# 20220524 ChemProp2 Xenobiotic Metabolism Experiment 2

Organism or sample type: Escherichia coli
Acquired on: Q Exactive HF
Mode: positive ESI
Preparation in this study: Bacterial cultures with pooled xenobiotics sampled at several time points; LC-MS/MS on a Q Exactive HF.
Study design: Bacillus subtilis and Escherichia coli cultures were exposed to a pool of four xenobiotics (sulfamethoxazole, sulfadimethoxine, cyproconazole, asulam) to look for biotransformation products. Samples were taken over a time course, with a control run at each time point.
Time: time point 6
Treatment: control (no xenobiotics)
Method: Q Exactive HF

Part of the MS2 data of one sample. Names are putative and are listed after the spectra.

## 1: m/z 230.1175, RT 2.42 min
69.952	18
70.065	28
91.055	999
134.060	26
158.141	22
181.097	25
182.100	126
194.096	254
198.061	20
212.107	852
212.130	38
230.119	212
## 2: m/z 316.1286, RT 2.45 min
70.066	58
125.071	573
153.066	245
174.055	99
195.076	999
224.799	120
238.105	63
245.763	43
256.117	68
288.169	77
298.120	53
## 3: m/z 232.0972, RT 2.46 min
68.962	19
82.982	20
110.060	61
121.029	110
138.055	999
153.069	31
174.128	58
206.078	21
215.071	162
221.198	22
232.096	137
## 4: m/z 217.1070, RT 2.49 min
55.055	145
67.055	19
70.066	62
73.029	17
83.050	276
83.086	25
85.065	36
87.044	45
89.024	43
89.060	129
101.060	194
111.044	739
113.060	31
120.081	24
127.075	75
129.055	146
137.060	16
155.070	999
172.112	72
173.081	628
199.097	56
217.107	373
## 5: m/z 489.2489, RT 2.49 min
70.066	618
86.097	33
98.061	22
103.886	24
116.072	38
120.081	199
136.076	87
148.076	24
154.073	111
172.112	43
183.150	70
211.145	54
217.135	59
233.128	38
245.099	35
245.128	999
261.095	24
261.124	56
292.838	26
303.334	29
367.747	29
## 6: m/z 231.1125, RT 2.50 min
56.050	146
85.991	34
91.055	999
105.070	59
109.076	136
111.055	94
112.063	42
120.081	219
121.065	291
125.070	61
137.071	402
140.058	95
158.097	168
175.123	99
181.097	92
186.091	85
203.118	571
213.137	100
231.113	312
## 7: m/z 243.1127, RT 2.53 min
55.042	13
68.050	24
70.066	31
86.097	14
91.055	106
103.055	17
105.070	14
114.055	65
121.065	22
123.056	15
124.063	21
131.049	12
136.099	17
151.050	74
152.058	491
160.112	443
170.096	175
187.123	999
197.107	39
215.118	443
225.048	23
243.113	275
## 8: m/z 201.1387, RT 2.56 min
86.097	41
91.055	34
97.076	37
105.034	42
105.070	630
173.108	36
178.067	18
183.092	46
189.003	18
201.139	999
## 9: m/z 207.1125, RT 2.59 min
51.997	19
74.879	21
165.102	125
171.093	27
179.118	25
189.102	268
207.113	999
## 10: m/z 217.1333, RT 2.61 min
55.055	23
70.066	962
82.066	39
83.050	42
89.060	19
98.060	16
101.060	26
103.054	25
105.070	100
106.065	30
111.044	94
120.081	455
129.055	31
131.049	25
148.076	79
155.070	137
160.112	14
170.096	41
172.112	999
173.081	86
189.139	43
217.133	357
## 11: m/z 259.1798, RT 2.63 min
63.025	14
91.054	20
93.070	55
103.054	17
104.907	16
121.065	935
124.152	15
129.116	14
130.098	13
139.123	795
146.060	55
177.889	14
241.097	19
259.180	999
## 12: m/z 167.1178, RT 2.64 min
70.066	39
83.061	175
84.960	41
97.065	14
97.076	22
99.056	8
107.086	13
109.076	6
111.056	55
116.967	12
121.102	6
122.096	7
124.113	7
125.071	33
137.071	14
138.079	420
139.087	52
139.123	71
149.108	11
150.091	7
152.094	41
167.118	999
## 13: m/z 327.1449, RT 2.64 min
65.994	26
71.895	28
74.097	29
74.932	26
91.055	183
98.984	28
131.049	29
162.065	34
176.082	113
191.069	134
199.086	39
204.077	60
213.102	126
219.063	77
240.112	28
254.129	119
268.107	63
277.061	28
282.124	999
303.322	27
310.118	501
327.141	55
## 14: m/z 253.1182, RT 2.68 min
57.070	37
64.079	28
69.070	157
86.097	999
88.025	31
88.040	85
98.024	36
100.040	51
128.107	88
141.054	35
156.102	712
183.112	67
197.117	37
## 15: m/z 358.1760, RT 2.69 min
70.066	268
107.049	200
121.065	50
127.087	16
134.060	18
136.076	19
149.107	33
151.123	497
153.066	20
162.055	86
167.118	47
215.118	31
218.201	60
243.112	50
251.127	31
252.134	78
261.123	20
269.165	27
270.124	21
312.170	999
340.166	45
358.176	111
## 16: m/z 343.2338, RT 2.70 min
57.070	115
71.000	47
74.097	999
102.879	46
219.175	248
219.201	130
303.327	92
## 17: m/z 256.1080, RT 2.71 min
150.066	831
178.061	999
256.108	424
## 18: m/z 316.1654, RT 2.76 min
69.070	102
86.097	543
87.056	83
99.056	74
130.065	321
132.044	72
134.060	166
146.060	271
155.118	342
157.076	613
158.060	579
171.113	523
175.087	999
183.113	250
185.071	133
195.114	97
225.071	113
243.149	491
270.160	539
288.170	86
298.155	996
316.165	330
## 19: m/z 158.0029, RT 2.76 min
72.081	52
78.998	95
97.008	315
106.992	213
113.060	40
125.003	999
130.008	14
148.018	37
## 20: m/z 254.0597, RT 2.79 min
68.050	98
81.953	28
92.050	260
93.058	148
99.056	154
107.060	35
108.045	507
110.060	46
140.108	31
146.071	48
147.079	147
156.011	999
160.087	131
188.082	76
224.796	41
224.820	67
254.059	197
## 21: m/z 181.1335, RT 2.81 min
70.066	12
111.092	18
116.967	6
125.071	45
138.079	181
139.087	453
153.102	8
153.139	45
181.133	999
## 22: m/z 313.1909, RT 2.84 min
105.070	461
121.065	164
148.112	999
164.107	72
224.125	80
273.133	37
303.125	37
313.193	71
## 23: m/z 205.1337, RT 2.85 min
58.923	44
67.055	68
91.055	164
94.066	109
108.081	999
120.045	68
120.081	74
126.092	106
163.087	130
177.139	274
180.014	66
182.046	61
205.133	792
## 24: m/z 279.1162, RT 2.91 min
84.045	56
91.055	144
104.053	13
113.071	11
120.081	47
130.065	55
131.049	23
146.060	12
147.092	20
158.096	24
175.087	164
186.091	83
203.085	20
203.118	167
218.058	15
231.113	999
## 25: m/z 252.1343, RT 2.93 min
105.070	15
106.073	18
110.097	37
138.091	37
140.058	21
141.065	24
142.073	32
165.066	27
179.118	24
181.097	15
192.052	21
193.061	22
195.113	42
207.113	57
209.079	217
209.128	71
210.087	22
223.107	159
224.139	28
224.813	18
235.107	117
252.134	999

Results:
1 (230.1175): Ion C14H16NO2+, likely [M+H]+ of C14H15NO2; structure open.
Peak assignments: 91.055: C7H7+; 194.096: C14H12N+; 212.107: C14H14NO+; 230.119: C14H16NO2+ (precursor)
2 (316.1286): Ion C16H18N3O4+, likely [M+H]+ of C16H17N3O4; structure open.
Possible structures for C16H17N3O4 [M+H]+ (probability): Asperochramide D, O=C1NC(CC2(O)C(=O)Nc3ccccc32)C(=O)N2CCCC12: 0.08; O=CNc1ccccc1C(=O)CC1NC(=O)C2CCCN2C1=O (in silico): 0.04; other: 0.88
Peak assignments: 70.066: C4H8N+; 125.071: C6H9N2O+; 153.066: C7H9N2O2+; 174.055: C10H8NO2+; 195.076: C9H11N2O3+
3 (232.0972): Ion formula C13H14NO3+; adduct and structure open.
Possible structures for C13H13NO3 [M+H]+ (probability): O=C1NCCC=C1CC(=O)c1ccc(O)cc1: 0.14; other: 0.86
Peak assignments: 110.060: C6H8NO+; 121.029: C7H5O2+; 138.055: C7H8NO2+; 215.071: C13H11O3+; 232.096: C13H14NO3+ (precursor)
4 (217.1070): Ion formula C10H17O5+; adduct and structure open.
Peak assignments: 55.055: C4H7+; 83.050: C5H7O+; 87.044: C4H7O2+; 89.024: C3H5O3+; 89.060: C4H9O2+; 101.060: C5H9O2+; 111.044: C6H7O2+; 127.075: C7H11O2+; 129.055: C6H9O3+; 155.070: C8H11O3+; 173.081: C8H13O4+; 199.097: C10H15O4+; 217.107: C10H17O5+ (precursor)
5 (489.2489): Ion formula C28H33N4O4+; adduct and structure open. Class: Carboxylic acids and derivatives.
Peak assignments: 70.066: C4H8N+; 120.081: C8H10N+; 136.076: C8H10NO+; 154.073: C7H10N2O2+•; 172.112: C12H14N+; 183.150: C10H19N2O+; 211.145: C11H19N2O2+; 217.135: C13H17N2O+; 245.128: C14H17N2O2+; 261.124: C14H17N2O3+
6 (231.1125): Ion C13H15N2O2+, likely [M+H]+ of C13H14N2O2; structure open.
Possible structures for C13H14N2O2 [M+H]+ (probability): 6-benzyl-4,7-diazaspiro[2.5]octane-5,8-dione, O=C1NC2(CC2)C(=O)NC1Cc1ccccc1: 0.11; 3-benzyl-6-ethylidenepiperazine-2,5-dione, CC=C1NC(=O)C(Cc2ccccc2)NC1=O (in silico): 0.08; Streptodiketopiperazine B, C=C1NC(=O)C(Cc2ccccc2)N(C)C1=O: 0.03; other: 0.78
Peak assignments: 56.050: C3H6N+; 91.055: C7H7+; 105.070: C8H9+; 109.076: C6H9N2+; 111.055: C5H7N2O+; 120.081: C8H10N+; 121.065: C8H9O+; 125.070: C6H9N2O+; 137.071: C7H9N2O+; 158.097: C11H12N+; 175.123: C11H15N2+; 181.097: C9H13N2O2+; 186.091: C12H12NO+; 203.118: C12H15N2O+; 231.113: C13H15N2O2+ (precursor)
7 (243.1127): Ion formula C14H15N2O2+; adduct and structure open.
Peak assignments: 91.055: C7H7+; 114.055: C5H8NO2+; 151.050: C7H7N2O2+; 152.058: C7H8N2O2+•; 160.112: C11H14N+; 170.096: C12H12N+; 187.123: C12H15N2+; 215.118: C13H15N2O+; 243.113: C14H15N2O2+ (precursor)
8 (201.1387): Ion formula C13H17N2+; adduct and structure open.
Peak assignments: 86.097: C5H12N+; 91.055: C7H7+; 97.076: C5H9N2+; 105.070: C8H9+; 173.108: C11H13N2+; 201.139: C13H17N2+ (precursor)
9 (207.1125): Ion C11H15N2O2+, likely [M+H]+ of C11H14N2O2; structure open.
Peak assignments: 165.102: C9H13N2O+; 179.118: C10H15N2O+; 189.102: C11H13N2O+; 207.113: C11H15N2O2+ (precursor)
10 (217.1333): Ion formula C13H17N2O+; adduct and structure open. May be an in-source fragment.
Peak assignments: 70.066: C4H8N+; 83.050: C5H7O+; 105.070: C8H9+; 120.081: C8H10N+; 148.076: C9H10NO+; 170.096: C12H12N+; 172.112: C12H14N+; 189.139: C12H17N2+; 217.133: C13H17N2O+ (precursor)
11 (259.1798): Ion formula C16H23N2O+; adduct and structure open.
Peak assignments: 93.070: C7H9+; 121.065: C8H9O+; 139.123: C8H15N2+; 146.060: C9H8NO+; 259.180: C16H23N2O+ (precursor)
12 (167.1178): Ion C9H15N2O+, likely [M+H]+ of C9H14N2O; structure open.
Possible structures for C9H14N2O [M+H]+ (probability): CCC(C)c1nccnc1OC: 0.25; CCC(C)c1cnc(C)c(O)n1 (in silico): 0.03; CCC(C)c1ncc(C)[nH]c1=O (in silico): 0.03; other: 0.69
Peak assignments: 70.066: C4H8N+; 83.061: C4H7N2+; 97.076: C5H9N2+; 111.056: C5H7N2O+; 125.071: C6H9N2O+; 138.079: C7H10N2O+•; 139.087: C7H11N2O+; 139.123: C8H15N2+; 167.118: C9H15N2O+ (precursor)
13 (327.1449): Ion C17H19N4O3+, likely [M+H]+ of C17H18N4O3; structure open.
Peak assignments: 91.055: C7H7+; 176.082: C9H10N3O+; 191.069: C9H9N3O2+•; 204.077: C10H10N3O2+; 213.102: C13H13N2O+; 254.129: C15H16N3O+; 282.124: C16H16N3O2+; 310.118: C17H16N3O3+
14 (253.1182): Ion formula C12H17N2O4+; adduct and structure open. Class: Carboxylic acids and derivatives.
Peak assignments: 69.070: C5H9+; 86.097: C5H12N+; 88.040: C3H6NO2+; 100.040: C4H6NO2+; 128.107: C7H14NO+; 156.102: C8H14NO2+
15 (358.1760): Ion formula C19H24N3O4+; adduct and structure open.
Peak assignments: 70.066: C4H8N+; 107.049: C7H7O+; 121.065: C8H9O+; 151.123: C9H15N2+; 162.055: C9H8NO2+; 167.118: C9H15N2O+; 243.112: C14H15N2O2+; 252.134: C12H18N3O3+; 312.170: C18H22N3O2+; 340.166: C19H22N3O3+; 358.176: C19H24N3O4+ (precursor)
16 (343.2338): No confident match or formula.
17 (256.1080): Ion C14H14N3O2+, likely [M+H]+ of C14H13N3O2; structure open.
Peak assignments: 150.066: C7H8N3O+; 178.061: C8H8N3O2+; 256.108: C14H14N3O2+ (precursor)
18 (316.1654): Level 2: C17H21N3O3 | [M+H]+ | CC(C)CC1NC(=O)C2CC3(O)c4ccccc4NC3N2C1=O Regioisomers cannot be ruled out by MS2.
Peak assignments: 86.097: C5H12N+; 130.065: C9H8N+; 132.044: C8H6NO+; 134.060: C8H8NO+; 146.060: C9H8NO+; 155.118: C8H15N2O+; 157.076: C10H9N2+; 158.060: C10H8NO+; 171.113: C8H15N2O2+; 175.087: C10H11N2O+; 183.113: C9H15N2O2+; 185.071: C11H9N2O+; 195.114: C10H15N2O2+; 243.149: C15H19N2O+; 270.160: C16H20N3O+; 298.155: C17H20N3O2+; 316.165: C17H22N3O3+ (precursor)
19 (158.0029): Unassigned.
20 (254.0597): Ion C10H12N3O3S+, likely [M+H]+ of C10H11N3O3S; structure open. Class: Benzene and substituted derivatives.
Peak assignments: 68.050: C4H6N+; 92.050: C6H6N+; 93.058: C6H7N+•; 99.056: C4H7N2O+; 108.045: C6H6NO+; 110.060: C6H8NO+; 146.071: C8H8N3+; 147.079: C8H9N3+•; 156.011: C6H6NO2S+; 160.087: C9H10N3+; 188.082: C10H10N3O+; 254.059: C10H12N3O3S+ (precursor)
21 (181.1335): Ion C10H17N2O+, likely [M+H]+ of C10H16N2O; structure open.
Peak assignments: 125.071: C6H9N2O+; 138.079: C7H10N2O+•; 139.087: C7H11N2O+; 153.139: C9H17N2+; 181.133: C10H17N2O+ (precursor)
22 (313.1909): Ion formula C19H25N2O2+; adduct and structure open.
Peak assignments: 105.070: C8H9+; 121.065: C8H9O+; 148.112: C10H14N+; 164.107: C10H14NO+; 313.193: C19H25N2O2+ (precursor)
23 (205.1337): Ion formula C12H17N2O+; adduct and structure open.
Peak assignments: 67.055: C5H7+; 91.055: C7H7+; 94.066: C6H8N+; 108.081: C7H10N+; 120.045: C7H6NO+; 120.081: C8H10N+; 126.092: C7H12NO+; 163.087: C9H11N2O+; 177.139: C11H17N2+; 205.133: C12H17N2O+ (precursor)
24 (279.1162): Ion C14H19N2O2S+, likely [M+H]+ of C14H18N2O2S; structure open.
Possible structures for C14H18N2O2S [M+H]+ (probability): 3-benzyl-6-(2-methylsulfanylethyl)piperazine-2,5-dione, CSCCC1NC(=O)C(Cc2ccccc2)NC1=O (in silico): 0.21; other: 0.79
Peak assignments: 84.045: C4H6NO+; 91.055: C7H7+; 120.081: C8H10N+; 130.065: C9H8N+; 175.087: C10H11N2O+; 186.091: C12H12NO+; 203.118: C12H15N2O+; 231.113: C13H15N2O2+
25 (252.1343): Ion C12H18N3O3+, likely [M+H]+ of C12H17N3O3; structure open.
Peak assignments: 105.070: C8H9+; 110.097: C7H12N+; 138.091: C8H12NO+; 141.065: C6H9N2O2+; 165.066: C8H9N2O2+; 179.118: C10H15N2O+; 181.097: C9H13N2O2+; 193.061: C9H9N2O3+; 195.113: C10H15N2O2+; 207.113: C11H15N2O2+; 209.079: C9H11N3O3+•; 209.128: C11H17N2O2+; 210.087: C9H12N3O3+; 223.107: C11H15N2O3+; 224.139: C11H18N3O2+; 235.107: C12H15N2O3+; 252.134: C12H18N3O3+ (precursor)
